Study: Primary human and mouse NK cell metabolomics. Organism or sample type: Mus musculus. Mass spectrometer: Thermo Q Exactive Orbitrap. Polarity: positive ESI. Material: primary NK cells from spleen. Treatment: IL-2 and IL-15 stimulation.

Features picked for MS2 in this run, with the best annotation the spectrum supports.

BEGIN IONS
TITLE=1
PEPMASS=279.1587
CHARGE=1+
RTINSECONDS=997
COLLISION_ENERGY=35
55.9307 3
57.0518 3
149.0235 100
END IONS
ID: Ion formula C16H23O4+; adduct and structure open. Likely class: Benzene and substituted derivatives.
Annotated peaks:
149.0235 = C8H5O3+
Candidates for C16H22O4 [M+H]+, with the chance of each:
0.30 Dibutyl phthalate, CCCCOC(=O)c1ccccc1C(=O)OCCCC
0.04 Octyl hydrogen phthalate, CCCCCCCCOC(=O)c1ccccc1C(=O)O
0.04 Diisobutyl phthalate, CC(C)COC(=O)c1ccccc1C(=O)OCC(C)C
0.62 other

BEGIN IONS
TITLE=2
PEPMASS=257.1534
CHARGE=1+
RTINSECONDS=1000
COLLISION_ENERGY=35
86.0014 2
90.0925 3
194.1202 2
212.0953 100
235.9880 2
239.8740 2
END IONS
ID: Unknown.

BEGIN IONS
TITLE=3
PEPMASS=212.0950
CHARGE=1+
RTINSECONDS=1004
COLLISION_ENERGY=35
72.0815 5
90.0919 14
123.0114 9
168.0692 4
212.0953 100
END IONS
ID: Ion formula C7H18NO4S+; adduct and structure open. Likely class: Organic sulfonic acids and derivatives.
Annotated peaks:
72.0815 = C4H10N+
90.0919 = C4H12NO+
123.0114 = C3H7O3S+
168.0692 = C5H14NO3S+
212.0953 = precursor
Candidates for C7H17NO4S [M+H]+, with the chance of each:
0.30 C[N+](C)(CCO)CCCS(=O)(=O)[O-]
0.70 other

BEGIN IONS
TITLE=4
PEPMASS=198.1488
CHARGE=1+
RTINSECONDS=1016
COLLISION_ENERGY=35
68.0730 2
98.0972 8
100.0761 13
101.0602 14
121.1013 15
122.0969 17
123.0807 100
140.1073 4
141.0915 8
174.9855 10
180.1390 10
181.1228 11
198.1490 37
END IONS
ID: Ion formula C11H20NO2+; adduct and structure open.
Annotated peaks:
98.0972 = C6H12N+
100.0761 = C5H10NO+
101.0602 = C5H9O2+
121.1013 = C9H13+
122.0969 = C8H12N+
123.0807 = C8H11O+
141.0915 = C8H13O2+
180.1390 = C11H18NO+
181.1228 = C11H17O2+
198.1490 = precursor

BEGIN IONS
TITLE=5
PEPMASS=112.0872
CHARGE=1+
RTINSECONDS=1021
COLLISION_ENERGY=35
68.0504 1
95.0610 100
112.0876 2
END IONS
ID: [M+H]+ of C5H9N3: Histamine, NCCc1c[nH]cn1, or an isomer much like it.
Annotated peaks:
95.0610 = C5H7N2+
112.0876 = precursor
Candidates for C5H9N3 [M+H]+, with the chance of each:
0.48 Histamine, NCCc1c[nH]cn1
0.52 other

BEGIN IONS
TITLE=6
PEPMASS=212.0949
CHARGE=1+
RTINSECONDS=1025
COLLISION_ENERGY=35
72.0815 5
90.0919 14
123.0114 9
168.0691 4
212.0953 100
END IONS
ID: Ion formula C7H18NO4S+; adduct and structure open. Likely class: Organic sulfonic acids and derivatives.
Annotated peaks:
72.0815 = C4H10N+
90.0919 = C4H12NO+
123.0114 = C3H7O3S+
168.0691 = C5H14NO3S+
212.0953 = precursor
Candidates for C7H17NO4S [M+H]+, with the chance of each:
0.30 C[N+](C)(CCO)CCCS(=O)(=O)[O-]
0.70 other

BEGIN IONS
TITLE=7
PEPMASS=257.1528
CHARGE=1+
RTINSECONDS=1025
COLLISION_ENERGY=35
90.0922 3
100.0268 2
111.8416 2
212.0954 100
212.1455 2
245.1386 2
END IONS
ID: No annotation.

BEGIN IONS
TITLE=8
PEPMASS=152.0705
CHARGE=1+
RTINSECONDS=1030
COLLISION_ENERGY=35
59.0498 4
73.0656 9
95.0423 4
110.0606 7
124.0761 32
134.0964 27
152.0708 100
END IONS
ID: Ion formula C8H10NO2+; adduct and structure open.
Annotated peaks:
59.0498 = C3H7O+
110.0606 = C6H8NO+
124.0761 = C7H10NO+
152.0708 = precursor
Candidates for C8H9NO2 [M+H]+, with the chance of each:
0.13 Acetaminophen, CC(=O)Nc1ccc(O)cc1
0.87 other
